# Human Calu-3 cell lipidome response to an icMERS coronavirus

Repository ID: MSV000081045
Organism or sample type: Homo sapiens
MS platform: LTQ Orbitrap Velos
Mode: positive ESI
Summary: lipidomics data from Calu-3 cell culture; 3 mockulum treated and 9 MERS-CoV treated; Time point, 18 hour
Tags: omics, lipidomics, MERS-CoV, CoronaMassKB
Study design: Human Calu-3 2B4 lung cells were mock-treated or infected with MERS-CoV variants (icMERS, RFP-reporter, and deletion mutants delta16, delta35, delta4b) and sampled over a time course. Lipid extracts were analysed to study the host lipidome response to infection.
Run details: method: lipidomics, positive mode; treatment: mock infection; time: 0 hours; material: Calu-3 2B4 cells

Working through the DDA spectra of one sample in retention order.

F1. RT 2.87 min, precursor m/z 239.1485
133.0858:100[C6H13O3+ (C4H10O3 lost)] 151.0964:7[C6H15O4+ (C4H8O2 lost)] 177.1119:9[C8H17O4+ (C2H6O2 lost)] 179.0931:5 195.1225:7[C8H19O5+ (C2H4O lost)] 239.1497:8[C10H23O6+ (precursor)]
-> The ion is C10H23O6+.

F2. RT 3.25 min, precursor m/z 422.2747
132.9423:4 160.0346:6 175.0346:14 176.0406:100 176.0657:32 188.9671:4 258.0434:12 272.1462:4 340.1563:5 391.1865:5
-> Not annotated.

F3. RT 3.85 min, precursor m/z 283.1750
133.0857:100[C6H13O3+ from *CCOCCOCCO] 140.1432:5 177.1119:13[C8H17O4+ from *CCOCCOCCOCCO]
-> Hexaethylene glycol, OCCOCCOCCOCCOCCOCCO; C12H26O7, [M+H]+. No standard was run. Likely class: Organooxygen compounds.
Structure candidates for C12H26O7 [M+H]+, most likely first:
- Hexaethylene glycol, OCCOCCOCCOCCOCCOCCO (94%)
- none of these (6%)

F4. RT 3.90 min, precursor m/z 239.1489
133.0858:100[C6H13O3+ (C4H10O3 lost)] 151.0965:9[C6H15O4+ (C4H8O2 lost)] 166.0860:4 177.1120:11[C8H17O4+ (C2H6O2 lost)] 181.0845:6 195.1227:9[C8H19O5+ (C2H4O lost)] 206.1030:4 207.0742:12
-> pentaethylene glycol, OCCOCCOCCOCCOCCO or a close isomer (C10H22O6, [M+H]+).
Structure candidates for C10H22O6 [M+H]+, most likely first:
- pentaethylene glycol, OCCOCCOCCOCCOCCO (45%)
- none of these (55%)

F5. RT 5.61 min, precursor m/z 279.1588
121.1008:7[C9H13+ (C7H10O4 lost)] 123.0802:7[C8H11O+ (C8H12O3 lost)] 125.0957:5[C8H13O+ (C8H10O3 lost)] 135.0801:6[C9H11O+ (C7H12O3 lost)] 137.0961:5[C9H13O+ (C7H10O3 lost)] 149.0229:7[C8H5O3+ (C8H18O lost)] 149.0597:100[C9H9O2+ (C7H14O2 lost)] 163.0751:6[C10H11O2+ (C6H12O2 lost)] 163.1120:8[C11H15O+ (C5H8O3 lost)] 181.0854:6[C10H13O3+ (C6H10O lost)] 203.1438:5[C14H19O+ (C2H4O3 lost)] 221.1150:10 221.1534:6[C14H21O2+ (C2H2O2 lost)] 243.1376:5[C16H19O2+ (2 H2O lost)] 261.1478:9[C16H21O3+ (H2O lost)] 261.1853:6 279.1566:68[C16H23O4+ (precursor)]
-> The ion is C16H23O4+.

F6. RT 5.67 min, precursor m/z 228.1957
93.0695:6[C7H9+ (C6H17NO2 lost)] 95.0853:34[C7H11+ (C6H15NO2 lost)] 97.0644:6[C6H9O+ (C7H17NO lost)] 97.1008:17[C7H13+ (C6H13NO2 lost)] 109.1010:36[C8H13+ (C5H13NO2 lost)] 111.0802:8[C7H11O+ (C6H15NO lost)] 119.0855:8[C9H11+ (C4H15NO2 lost)] 129.0899:4 133.1011:13[C10H13+ (C3H13NO2 lost)] 135.1165:6[C10H15+ (C3H11NO2 lost)] 137.0958:9 147.1165:5[C11H15+ (C2H11NO2 lost)] 149.1320:6[C11H17+ (C2H9NO2 lost)] 151.1115:4[C10H15O+ (C3H11NO lost)] 151.1482:14[C11H19+ (C2H7NO2 lost)] 155.1076:4 165.1638:7[C12H21+ (CH5NO2 lost)] 175.1481:100[C13H19+ (2 H2O + NH3 lost)] 193.1587:71[C13H21O+ (H2O + NH3 lost)] 210.1852:55[C13H24NO+ (H2O lost)] 211.1693:48[C13H23O2+ (NH3 lost)] 228.1955:100[C13H26NO2+ (precursor)]
-> The ion is C13H26NO2+. Likely class: Fatty Acyls.

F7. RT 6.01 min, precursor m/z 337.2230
91.0541:23[C7H7+] 123.0808:22[C8H11O+] 129.8835:19 150.8637:18 154.9367:21 161.9981:15 221.1158:33[C11H15N3O2+•] 263.1622:39[C14H21N3O2+•] 279.1554:32 292.2020:100[C16H26N3O2+ (CH3NO lost)] 298.3230:19 319.1884:28[C17H25N3O3+•] 320.1964:61[C17H26N3O3+ (NH3 lost)]
-> Ion C17H29N4O3+; neutral C17H28N4O3, RDBE 6; structure open.

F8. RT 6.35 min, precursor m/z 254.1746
109.1008:5[C8H13+ (C6H11NO3 lost)] 135.0807:6[C9H11O+ (C5H13NO2 lost)] 137.0960:13[C9H13O+ (C5H11NO2 lost)] 149.1326:4[C11H17+ (C3H7NO3 lost)] 151.1484:5[C11H19+ (C3H5NO3 lost)] 177.1278:11[C12H17O+ (C2H7NO2 lost)] 180.1022:16[C10H14NO2+ (C4H10O lost)] 193.1587:12[C13H21O+ (CH3NO2 lost)] 195.1380:100[C12H19O2+ (C2H5NO lost)] 218.1630:4 219.1376:5[C14H19O2+ (H2O + NH3 lost)] 237.1489:10[C14H21O3+ (NH3 lost)] 254.1749:35[C14H24NO3+ (precursor)]
-> The ion is C14H24NO3+.

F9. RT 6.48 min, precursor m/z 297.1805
102.0911:42[C5H12NO+ (C10H13NO3 lost)] 112.0391:12[C5H6NO2+ (C10H19NO2 lost)] 152.1070:4[C9H14NO+ (C6H11NO3 lost)] 169.1333:5[C9H17N2O+ (C6H8O3 lost)] 195.1130:11[C10H15N2O2+ (C5H10O2 lost)] 196.0968:100[C10H14NO3+ (C5H11NO lost)] 253.1909:51[C14H25N2O2+ (CO2 lost)] 279.2319:5
-> The ion is C15H25N2O4+.

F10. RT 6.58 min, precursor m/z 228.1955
93.0696:5[C7H9+ (C6H17NO2 lost)] 95.0853:49[C7H11+ (C6H15NO2 lost)] 97.1009:18[C7H13+ (C6H13NO2 lost)] 107.0853:6[C8H11+ (C5H15NO2 lost)] 109.1010:49[C8H13+ (C5H13NO2 lost)] 111.0803:6[C7H11O+ (C6H15NO lost)] 119.0855:11[C9H11+ (C4H15NO2 lost)] 121.1011:6[C9H13+ (C4H13NO2 lost)] 123.1166:7[C9H15+ (C4H11NO2 lost)] 129.0910:5[C7H13O2+ (C6H13N lost)] 133.1011:19[C10H13+ (C3H13NO2 lost)] 135.1170:6[C10H15+ (C3H11NO2 lost)] 137.0960:9 147.1169:9[C11H15+ (C2H11NO2 lost)] 149.1321:6[C11H17+ (C2H9NO2 lost)] 151.1481:14[C11H19+ (C2H7NO2 lost)] 175.1480:100[C13H19+ (2 H2O + NH3 lost)] 193.1587:58[C13H21O+ (H2O + NH3 lost)] 200.2008:9[C12H26NO+ (CO lost)] 210.1852:70[C13H24NO+ (H2O lost)] 211.1694:23[C13H23O2+ (NH3 lost)] 228.1958:83[C13H26NO2+ (precursor)]
-> The ion is C13H26NO2+.

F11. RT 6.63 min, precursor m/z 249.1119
99.0438:11[C5H7O2+ (C9H10O2 lost)] 121.0284:5[C7H5O2+ (C7H12O2 lost)] 127.0754:5[C7H11O2+ (C7H6O2 lost)] 135.0804:18[C9H11O+ (C5H6O3 lost)] 149.0598:100[C9H9O2+ (C5H8O2 lost)] 149.0964:6[C10H13O+ (C4H4O3 lost)] 161.0960:10[C11H13O+ (C3H4O3 lost)] 175.0753:61[C11H11O2+ (C3H6O2 lost)] 175.1118:32[C12H15O+ (C2H2O3 lost)] 177.0903:7[C11H13O2+ (C3H4O2 lost)] 179.0703:11[C10H11O3+ (C4H6O lost)] 179.1063:5[C11H15O2+ (C3H2O2 lost)] 189.0909:23[C12H13O2+ (C2H4O2 lost)] 189.1272:5 203.1068:56[C13H15O2+ (CH2O2 lost)] 203.1429:16 221.0816:5[C12H13O4+ (C2H4 lost)] 221.1174:27[C13H17O3+ (CO lost)] 231.1017:42[C14H15O3+ (H2O lost)] 231.1380:16 231.1739:7 249.1120:57[C14H17O4+ (precursor)]
-> The ion is C14H17O4+.

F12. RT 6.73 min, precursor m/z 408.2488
260.1520:96[C15H20N2O2+•] 291.1944:31[C18H27O3+ (C3H7N3O2 lost)] 292.2022:69[C16H26N3O2+ (C5H8O3 lost)] 332.2332:28[C19H30N3O2+ (C2H4O3 lost)] 336.1918:4[C17H26N3O4+ (C4H8O lost)] 360.2280:16[C20H30N3O3+ (CH4O2 lost)] 361.2362:100[C20H31N3O3+•] 363.2469:4 372.2282:8[C21H30N3O3+ (2 H2O lost)] 391.2784:5 408.2489:90[C21H34N3O5+ (precursor)]
-> Precursor ion composition C21H34N3O5+; no structure assigned.

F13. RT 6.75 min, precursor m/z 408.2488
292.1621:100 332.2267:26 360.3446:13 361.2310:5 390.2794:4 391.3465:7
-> No confident match or formula.

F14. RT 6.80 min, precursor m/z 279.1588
109.1003:4[C8H13+ (C8H10O4 lost)] 123.0803:5[C8H11O+ (C8H12O3 lost)] 123.1166:8[C9H15+ (C7H8O4 lost)] 137.0959:7[C9H13O+ (C7H10O3 lost)] 138.9068:4 139.0755:4[C8H11O2+ (C8H12O2 lost)] 149.0228:8[C8H5O3+ (C8H18O lost)] 149.0595:15[C9H9O2+ (C7H14O2 lost)] 163.1116:7[C11H15O+ (C5H8O3 lost)] 165.1260:5 193.0856:7[C11H13O3+ (C5H10O lost)] 201.0445:4 219.1013:6[C13H15O3+ (C3H8O lost)] 221.1145:4 221.1532:13[C14H21O2+ (C2H2O2 lost)] 243.1729:5 253.1857:3 261.1091:4 261.1481:20[C16H21O3+ (H2O lost)] 261.1844:17 261.2216:5 279.1572:100[C16H23O4+ (precursor)]
-> The ion is C16H23O4+.

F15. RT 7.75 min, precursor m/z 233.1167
107.0489:2[C7H7O+ (C7H10O2 lost)] 111.0442:1[C6H7O2+ (C8H10O lost)] 135.0804:12[C9H11O+ (C5H6O2 lost)] 145.0651:1[C10H9O+ (C4H8O2 lost)] 149.0597:11[C9H9O2+ (C5H8O lost)] 149.0962:2[C10H13O+ (C4H4O2 lost)] 159.0802:3[C11H11O+ (C3H6O2 lost)] 161.0962:2[C11H13O+ (C3H4O2 lost)] 163.0754:3[C10H11O2+ (C4H6O lost)] 163.1119:2[C11H15O+ (C3H2O2 lost)] 173.0959:1[C12H13O+ (C2H4O2 lost)] 175.1113:1[C12H15O+ (C2H2O2 lost)] 177.0909:7[C11H13O2+ (C3H4O lost)] 177.1266:1[C12H17O+ (C2O2 lost)] 187.1117:7[C13H15O+ (CH2O2 lost)] 189.1277:1[C13H17O+ (CO2 lost)] 191.1066:14[C12H15O2+ (C2H2O lost)] 205.0860:7[C12H13O3+ (C2H4 lost)] 205.1222:18[C13H17O2+ (CO lost)] 215.1067:2[C14H15O2+ (H2O lost)] 215.1432:3 233.1172:100[C14H17O3+ (precursor)]
-> The ion is C14H17O3+.

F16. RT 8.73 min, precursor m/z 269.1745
109.1009:11[C8H13+ (C7H12O4 lost)] 128.9535:10 135.0802:9[C9H11O+ (C6H14O3 lost)] 137.0960:8[C9H13O+ (C6H12O3 lost)] 139.0753:9[C8H11O2+ (C7H14O2 lost)] 149.1324:10[C11H17+ (C4H8O4 lost)] 151.1480:13[C11H19+ (C4H6O4 lost)] 167.1428:7[C11H19O+ (C4H6O3 lost)] 175.1479:5[C13H19+ (C2H6O4 lost)] 191.1432:10[C13H19O+ (C2H6O3 lost)] 193.1586:11[C13H21O+ (C2H4O3 lost)] 195.1378:100[C12H19O2+ (C3H6O2 lost)] 213.0672:8
-> C15H25O4+; most likely C15H24O4 as [M+H]+. No structure assigned.

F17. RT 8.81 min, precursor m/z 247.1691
125.0960:5[C8H13O+ (C8H10O lost)] 135.0806:4[C9H11O+ (C7H12O lost)] 149.0599:7[C9H9O2+ (C7H14 lost)] 149.0961:5[C10H13O+ (C6H10O lost)] 163.1119:6[C11H15O+ (C5H8O lost)] 173.0959:6[C12H13O+ (C4H10O lost)] 177.0910:7[C11H13O2+ (C5H10 lost)] 191.1067:74[C12H15O2+ (C4H8 lost)] 201.1274:32[C14H17O+ (C2H6O lost)] 203.1429:4[C14H19O+ (C2H4O lost)] 219.1379:13[C14H19O2+ (C2H4 lost)] 229.1587:8[C16H21O+ (H2O lost)] 247.1691:100[C16H23O2+ (precursor)]
-> The ion is C16H23O2+.

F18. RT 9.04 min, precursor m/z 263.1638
105.0334:4[C7H5O+ (C9H18O2 lost)] 113.0959:8[C7H13O+ (C9H10O2 lost)] 123.0803:3[C8H11O+ (C8H12O2 lost)] 135.0801:7[C9H11O+ (C7H12O2 lost)] 141.0910:47[C8H13O2+ (C8H10O lost)] 149.0596:7[C9H9O2+ (C7H14O lost)] 149.0957:4[C10H13O+ (C6H10O2 lost)] 163.1118:9[C11H15O+ (C5H8O2 lost)] 164.9203:3 165.0907:6[C10H13O2+ (C6H10O lost)] 175.1116:7[C12H15O+ (C4H8O2 lost)] 177.0917:6[C11H13O2+ (C5H10O lost)] 179.0705:5[C10H11O3+ (C6H12 lost)] 189.1273:39[C13H17O+ (C3H6O2 lost)] 207.1016:7[C12H15O3+ (C4H8 lost)] 217.1223:64[C14H17O2+ (C2H6O lost)] 217.1612:3 235.1338:4[C14H19O3+ (C2H4 lost)] 245.1536:9[C16H21O2+ (H2O lost)] 245.1901:4 245.2273:3 263.1631:100[C16H23O3+ (precursor)]
-> C16H23O3+; most likely C16H22O3 as [M+H]+. No structure assigned.

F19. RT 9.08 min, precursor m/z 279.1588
109.1012:27[C8H13+ (C8H10O4 lost)] 111.0807:11[C7H11O+ (C9H12O3 lost)] 121.1007:19[C9H13+ (C7H10O4 lost)] 123.0808:18[C8H11O+ (C8H12O3 lost)] 123.1163:25[C9H15+ (C7H8O4 lost)] 125.0154:15 135.1168:14[C10H15+ (C6H8O4 lost)] 137.0959:24[C9H13O+ (C7H10O3 lost)] 149.0233:67[C8H5O3+ (C8H18O lost)] 149.0595:49[C9H9O2+ (C7H14O2 lost)] 151.1101:13 163.1116:14[C11H15O+ (C5H8O3 lost)] 189.1250:11 203.1774:13 219.1373:22[C14H19O2+ (C2H4O2 lost)] 221.1532:18[C14H21O2+ (C2H2O2 lost)] 223.1360:17 233.1176:31[C14H17O3+ (C2H6O lost)] 247.1326:32[C15H19O3+ (CH4O lost)] 261.1845:54 261.2210:45 279.1559:100[C16H23O4+ (precursor)]
-> The ion is C16H23O4+.

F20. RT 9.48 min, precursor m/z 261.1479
93.0695:6[C7H9+ (C9H12O3 lost)] 135.0801:7[C9H11O+ (C7H10O2 lost)] 139.0753:7 145.0648:4 147.0807:4[C10H11O+ (C6H10O2 lost)] 149.0598:12[C9H9O2+ (C7H12O lost)] 159.0804:9[C11H11O+ (C5H10O2 lost)] 173.0960:11[C12H13O+ (C4H8O2 lost)] 175.1122:5[C12H15O+ (C4H6O2 lost)] 177.0906:5[C11H13O2+ (C5H8O lost)] 187.1119:27[C13H15O+ (C3H6O2 lost)] 189.0911:5[C12H13O2+ (C4H8O lost)] 201.1273:14[C14H17O+ (C2H4O2 lost)] 205.0860:7[C12H13O3+ (C4H8 lost)] 205.1221:5[C13H17O2+ (C3H4O lost)] 215.1045:4 215.1431:100[C15H19O+ (CH2O2 lost)] 233.1177:5[C14H17O3+ (C2H4 lost)] 233.1533:10[C15H21O2+ (CO lost)] 243.1378:61[C16H19O2+ (H2O lost)] 261.1482:37[C16H21O3+ (precursor)]
-> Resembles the [M+H-H2O]+ spectrum of parthenolide (C=C1C(=O)OC2C1CCC(C)=CCCC1(C)OC21, m/z 231.1380); the precursor differs by +CH2O. Ion formula C16H21O3+. The link is tentative.
